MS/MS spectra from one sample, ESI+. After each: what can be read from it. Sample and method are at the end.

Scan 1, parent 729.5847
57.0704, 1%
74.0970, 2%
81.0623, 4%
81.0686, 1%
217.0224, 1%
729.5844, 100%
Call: No confident match or formula. RT 13.5 min.

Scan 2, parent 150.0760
56.0501, 30% "C3H6N+ (loss of C2H6O4)"
57.0342, 37% "C3H5O+ (loss of C2H7NO3)"
58.0293, 7% "C2H4NO+ (loss of C3H8O3)"
70.9423, 12%
80.9455, 11%
81.0701, 7%
86.0605, 21% "C4H8NO+ (loss of CH2O2 + H2O)"
88.0761, 8% "C4H10NO+ (loss of CH2O3)"
90.9037, 20%
92.9005, 7%
93.0337, 12%
93.0700, 9%
95.0856, 7%
100.0248, 11%
104.0709, 43% "C4H10NO2+ (loss of CH2O2)"
105.0034, 7%
105.9632, 23%
107.0856, 8%
107.9602, 15%
109.0648, 8%
111.0443, 15%
111.9687, 14%
116.9662, 21%
118.0348, 7%
122.0197, 10%
122.0813, 22% "C4H12NO3+ (loss of CO)"
123.0801, 7%
125.0598, 14%
128.0193, 24%
129.9789, 9%
131.9298, 10%
132.0656, 100% "C5H10NO3+ (loss of H2O)"
132.1018, 19%
139.9822, 8%
146.0293, 7%
150.0762, 6% "C5H12NO4+ precursor"
Call: Likely formula C5H11NO4 ([M+H]+, ion C5H12NO4+). RT 14.3 min.

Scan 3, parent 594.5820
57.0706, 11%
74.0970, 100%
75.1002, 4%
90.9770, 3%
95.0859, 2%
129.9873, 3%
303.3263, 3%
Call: Not annotated. RT 13.6 min.

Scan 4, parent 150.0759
56.0501, 30% "C3H6N+ (loss of C2H6O4)"
57.0341, 33% "C3H5O+ (loss of C2H7NO3)"
58.0297, 7% "C2H4NO+ (loss of C3H8O3)"
68.0504, 8% "C4H6N+ (loss of CH6O4)"
69.0345, 6% "C4H5O+ (loss of CH7NO3)"
70.0660, 7% "C4H8N+ (loss of CH4O4)"
80.9456, 11%
81.0707, 7%
84.0448, 9% "C4H6NO+ (loss of CH6O3)"
86.0604, 22% "C4H8NO+ (loss of CH2O2 + H2O)"
88.0761, 10% "C4H10NO+ (loss of CH2O3)"
90.9036, 24%
92.9006, 9%
93.0337, 14%
93.0707, 8%
100.0251, 8%
104.0708, 46% "C4H10NO2+ (loss of CH2O2)"
105.0707, 7%
105.9632, 23%
107.0861, 12%
107.9599, 17%
109.0655, 7%
111.0442, 16%
111.9690, 8%
116.9664, 18%
122.0194, 12%
122.0812, 27% "C4H12NO3+ (loss of CO)"
123.0812, 8%
125.0596, 14%
128.0190, 14%
129.9792, 6%
131.9300, 11%
132.0654, 100% "C5H10NO3+ (loss of H2O)"
132.1017, 17%
133.0690, 6%
139.9821, 9%
Call: Likely formula C5H11NO4 ([M+H]+, ion C5H12NO4+). RT 14.2 min.

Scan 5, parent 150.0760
56.0502, 35% "C3H6N+ (loss of C2H6O4)"
57.0342, 34% "C3H5O+ (loss of C2H7NO3)"
58.0294, 10% "C2H4NO+ (loss of C3H8O3)"
68.0501, 7% "C4H6N+ (loss of CH6O4)"
69.0341, 8% "C4H5O+ (loss of CH7NO3)"
70.0657, 7% "C4H8N+ (loss of CH4O4)"
70.9424, 7%
80.9456, 9%
81.0705, 8%
82.9337, 6%
84.0450, 6% "C4H6NO+ (loss of CH6O3)"
86.0606, 21% "C4H8NO+ (loss of CH2O2 + H2O)"
88.0762, 10% "C4H10NO+ (loss of CH2O3)"
90.9037, 26%
92.9007, 8%
93.0337, 13%
93.0702, 7%
95.0859, 9%
100.0245, 9%
104.0709, 43% "C4H10NO2+ (loss of CH2O2)"
105.9633, 22%
107.0857, 12%
107.9602, 11%
109.1015, 6%
111.0443, 17%
111.9680, 9%
116.9664, 21%
122.0193, 11%
122.0813, 25% "C4H12NO3+ (loss of CO)"
123.0807, 6%
125.0601, 14%
128.0193, 19%
131.9299, 13%
132.0655, 100% "C5H10NO3+ (loss of H2O)"
132.1018, 14%
139.9820, 10%
Call: Likely formula C5H11NO4 ([M+H]+, ion C5H12NO4+). RT 14.2 min.

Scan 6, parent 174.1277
57.0339, 3%
57.0705, 2% "C4H9+"
73.0288, 3%
75.0150, 1%
86.0603, 2%
91.0545, 1% "C7H7+ (loss of C5H9N)"
102.0914, 3%
104.0709, 2%
106.0652, 2% "C7H8N+ (loss of C5H8)"
118.0650, 8% "C8H8N+ (loss of C4H8)"
119.0863, 1% "C9H11+ (loss of C3H5N)"
128.0705, 2%
132.0809, 24% "C9H10N+ (loss of C3H6)"
133.0839, 3%
144.0809, 3% "C10H10N+ (loss of C2H6)"
145.0884, 6%
146.0952, 2%
148.0966, 5%
158.0813, 2%
158.0957, 2% "C11H12N+ (loss of CH4)"
159.1041, 7% "C11H13N+•"
174.1276, 100% "C12H16N+ precursor"
Call: Likely formula C12H15N ([M+H]+, ion C12H16N+). RT 13.5 min.
Ranked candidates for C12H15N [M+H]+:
- 39% 2,2,4-Trimethyl-1,2-dihydroquinoline, CC1=CC(C)(C)Nc2ccccc21
- 61% none of these

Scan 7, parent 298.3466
57.0706, 4% "C4H9+"
71.0860, 2% "C5H11+"
73.0290, 1%
74.0971, 16% "C4H12N+"
85.1014, 1% "C6H13+"
87.0797, 1%
105.9794, 1%
109.1017, 1%
112.0764, 1%
131.0850, 1%
133.1010, 1%
145.1012, 1%
146.9999, 1%
171.1161, 1%
197.1320, 1%
211.1484, 1%
217.7988, 2%
217.8251, 1%
247.1511, 1%
253.1942, 1%
282.2769, 1%
298.3467, 100% "C20H44N+ precursor"
Call: Composition C20H44N+; not identified further. RT 13.6 min.

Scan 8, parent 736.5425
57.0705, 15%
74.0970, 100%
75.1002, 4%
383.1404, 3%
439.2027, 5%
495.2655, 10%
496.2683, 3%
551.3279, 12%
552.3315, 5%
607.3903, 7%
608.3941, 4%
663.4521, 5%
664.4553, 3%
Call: Unknown. RT 13.4 min.

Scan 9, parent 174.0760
56.0501, 15% "C3H6N+"
57.0342, 100% "C3H5O+"
58.0374, 4%
58.0656, 3%
59.0498, 6% "C3H7O+"
68.0500, 3%
69.0341, 4% "C4H5O+"
72.0448, 5% "C3H6NO+"
86.0604, 11% "C4H8NO+ (loss of C3H4O3)"
87.0446, 6% "C4H7O2+ (loss of C3H5NO2)"
88.0395, 5% "C3H6NO2+ (loss of C4H6O2)"
91.0544, 3%
98.0604, 4% "C5H8NO+ (loss of C2H4O3)"
100.0758, 4% "C5H10NO+ (loss of C2H2O3)"
104.0709, 29% "C4H10NO2+ (loss of C3H2O2)"
105.0549, 8% "C4H9O3+ (loss of C3H3NO)"
105.0698, 3%
110.0602, 4% "C6H8NO+ (loss of CH2O2 + H2O)"
116.0709, 4%
119.0858, 7%
121.1015, 4%
128.0707, 20% "C6H10NO2+ (loss of CH2O2)"
131.0855, 7%
132.0657, 12% "C5H10NO3+ (loss of C2H2O)"
132.0805, 10%
133.1011, 4%
146.0811, 45% "C6H12NO3+ (loss of CO)"
147.0833, 5%
148.0968, 48%
149.0234, 4%
149.0980, 4%
158.0815, 14%
159.0824, 3%
159.1038, 4%
159.1170, 3%
174.0760, 49% "C7H12NO4+ precursor"
Call: Composition C7H12NO4+; not identified further. RT 14.4 min.

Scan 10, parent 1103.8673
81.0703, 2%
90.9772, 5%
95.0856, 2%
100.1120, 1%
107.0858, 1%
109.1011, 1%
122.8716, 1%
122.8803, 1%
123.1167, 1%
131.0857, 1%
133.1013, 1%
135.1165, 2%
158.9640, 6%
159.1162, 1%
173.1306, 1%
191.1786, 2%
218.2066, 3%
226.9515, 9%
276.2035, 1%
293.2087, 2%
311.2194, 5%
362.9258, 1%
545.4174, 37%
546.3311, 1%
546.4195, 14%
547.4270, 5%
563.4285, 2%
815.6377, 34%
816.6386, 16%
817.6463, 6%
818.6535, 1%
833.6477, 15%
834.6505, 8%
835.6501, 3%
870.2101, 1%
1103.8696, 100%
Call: No annotation. RT 13.6 min.

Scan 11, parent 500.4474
57.0704, 7% "C4H9+"
67.0549, 6% "C5H7+"
69.0704, 10% "C5H9+"
74.0969, 16% "C4H12N+"
81.0704, 36% "C6H9+"
83.0859, 7% "C6H11+"
85.0652, 12% "C5H9O+"
86.0604, 5% "C4H8NO+"
90.9771, 24%
93.0702, 7% "C7H9+"
95.0859, 59% "C7H11+"
96.0888, 5%
97.1012, 7% "C7H13+"
107.0857, 18% "C8H11+"
109.1014, 26% "C8H13+"
114.0916, 13% "C6H12NO+"
119.0858, 6% "C9H11+"
121.1014, 20%
123.1169, 22%
124.1205, 5%
133.1012, 6%
135.1167, 21%
137.1323, 24% "C10H17+"
147.1171, 6%
149.1326, 20% "C11H17+"
158.9639, 13%
161.1323, 9% "C12H17+"
163.1482, 25% "C12H19+"
173.1333, 7%
175.1485, 5% "C13H19+"
177.1637, 6% "C13H21+"
191.1433, 16% "C13H19O+"
191.1795, 21% "C14H23+"
264.2677, 12%
303.3249, 5%
500.4460, 100% "C33H58NO2+ precursor"
Call: Likely formula C33H57NO2 ([M+H]+, ion C33H58NO2+). RT 13.5 min.

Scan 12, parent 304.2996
57.0705, 8% "C4H9+"
62.9822, 4%
64.9781, 1%
71.0858, 4% "C5H11+"
80.0500, 48% "C5H6N+"
81.0533, 3%
85.1014, 2% "C6H13+"
90.9766, 2%
91.0543, 6% "C7H7+"
95.0854, 1%
108.9389, 1%
109.1008, 2%
129.9875, 9%
191.1797, 1%
212.2361, 2%
231.0364, 1%
304.2994, 100% "C21H38N+ precursor"
Call: Cetylpyridinium, CCCCCCCCCCCCCCCC[n+]1ccccc1 or a close isomer (C21H38N, [M]+). RT 13.5 min.
Ranked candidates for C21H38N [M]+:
- 92% Cetylpyridinium, CCCCCCCCCCCCCCCC[n+]1ccccc1
- 8% none of these

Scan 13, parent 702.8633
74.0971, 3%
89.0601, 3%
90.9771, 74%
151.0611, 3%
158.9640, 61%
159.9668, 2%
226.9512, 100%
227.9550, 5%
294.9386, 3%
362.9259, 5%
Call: No confident match or formula. RT 13.6 min.

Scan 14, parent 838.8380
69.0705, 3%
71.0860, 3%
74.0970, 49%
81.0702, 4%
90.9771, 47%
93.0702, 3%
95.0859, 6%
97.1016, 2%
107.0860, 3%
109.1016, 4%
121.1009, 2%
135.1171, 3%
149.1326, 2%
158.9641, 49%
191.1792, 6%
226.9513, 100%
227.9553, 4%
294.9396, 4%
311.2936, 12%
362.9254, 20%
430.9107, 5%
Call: Not annotated. RT 13.5 min.

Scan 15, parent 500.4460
57.0705, 5% "C4H9+"
67.0548, 8% "C5H7+"
69.0704, 12% "C5H9+"
74.0970, 6% "C4H12N+"
81.0704, 34% "C6H9+"
83.0861, 8% "C6H11+"
85.0653, 13% "C5H9O+"
86.0604, 5% "C4H8NO+"
90.9769, 10%
93.0701, 10% "C7H9+"
95.0859, 61% "C7H11+"
96.0892, 5%
97.1017, 8% "C7H13+"
107.0858, 21% "C8H11+"
109.1014, 26% "C8H13+"
114.0917, 18% "C6H12NO+"
121.1015, 20%
123.1169, 23%
133.1013, 5%
135.1170, 23%
137.1325, 26% "C10H17+"
147.1162, 7%
149.1324, 23% "C11H17+"
158.9635, 4%
161.1324, 12% "C12H17+"
163.1480, 30% "C12H19+"
173.1325, 8%
175.1485, 4% "C13H19+"
177.1276, 5% "C12H17O+"
177.1640, 8% "C13H21+"
191.1432, 19% "C13H19O+"
191.1794, 20% "C14H23+"
205.1954, 5% "C15H25+"
217.1946, 4% "C16H25+"
264.2689, 13% "C18H34N+"
500.4459, 100% "C33H58NO2+ precursor"
Call: Composition C33H58NO2+; not identified further. RT 13.4 min.

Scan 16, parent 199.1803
55.0548, 5% "C4H7+"
55.9350, 11%
57.0342, 13% "C3H5O+"
69.0340, 4% "C4H5O+"
69.0702, 4%
70.0655, 4%
72.0448, 7% "C3H6NO+"
74.0969, 100% "C4H12N+"
75.0999, 5%
83.0858, 8% "C6H11+"
98.0602, 6% "C5H8NO+"
100.0760, 25% "C5H10NO+ (loss of C6H13N)"
107.9505, 4%
113.9640, 4%
115.9792, 5%
128.9508, 29%
131.9738, 6%
135.9452, 8%
146.9609, 18%
152.0314, 5%
153.9559, 9%
155.9747, 25%
156.0102, 3%
157.9925, 4%
158.9615, 5%
159.9453, 5%
159.9688, 4%
172.0056, 3%
172.0967, 5%
174.0206, 5%
176.9741, 9%
177.9558, 20%
177.9732, 3%
177.9794, 3%
194.9432, 23%
199.1808, 23% "C11H23N2O+ precursor"
Call: Likely formula C11H22N2O ([M+H]+, ion C11H23N2O+). RT 14.0 min.
Ranked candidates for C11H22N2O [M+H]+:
- 45% 3-cyclohexyl-1,1-diethylurea, CCN(CC)C(=O)NC1CCCCC1
- 55% none of these

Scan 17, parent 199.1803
55.0548, 6% "C4H7+"
55.9350, 9%
57.0342, 15% "C3H5O+"
69.0339, 5% "C4H5O+"
69.0706, 4%
72.0449, 8% "C3H6NO+"
74.0970, 100% "C4H12N+"
75.1004, 5%
81.0704, 5% "C6H9+"
83.0859, 6% "C6H11+"
90.9479, 4%
98.0602, 6% "C5H8NO+"
100.0760, 33% "C5H10NO+ (loss of C6H13N)"
102.9485, 4%
114.9485, 3%
126.0164, 6%
128.9507, 22%
131.9744, 3%
135.9455, 6%
137.9642, 4%
146.9609, 12%
152.0322, 11%
153.9576, 6%
155.9742, 18%
156.0107, 4%
156.9830, 6%
158.9609, 4%
159.9458, 5%
159.9687, 3%
164.0315, 4%
172.0966, 7%
174.0214, 4%
176.9738, 9%
177.9565, 18%
194.9428, 16%
199.1807, 23% "C11H23N2O+ precursor"
Call: Likely formula C11H22N2O ([M+H]+, ion C11H23N2O+). RT 14.3 min.
Ranked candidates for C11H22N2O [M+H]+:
- 45% 3-cyclohexyl-1,1-diethylurea, CCN(CC)C(=O)NC1CCCCC1
- 55% none of these

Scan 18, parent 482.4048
57.0705, 5% "C4H9+"
74.0970, 26%
81.0704, 2%
89.0602, 100%
90.0636, 4%
95.0858, 3%
109.1015, 3%
133.0859, 47%
134.0894, 3%
177.1120, 10%
195.1211, 2%
216.9638, 9%
216.9905, 10%
283.1740, 14%
295.8107, 2%
303.3304, 5%
Call: Composition C25H56NO7+; not identified further. RT 13.5 min.

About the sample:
Source given for the study: environmental samples
MS platform: Q Exactive HF
Preparation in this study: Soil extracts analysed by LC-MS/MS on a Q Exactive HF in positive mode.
Method: positive mode LC-MS/MS, Q Exactive HF
Material: forest soil
Setting: forest
Data set: Tuebingen Forest Soil Meta-Metabolome
Keywords: Soil, Meta-Metabolome
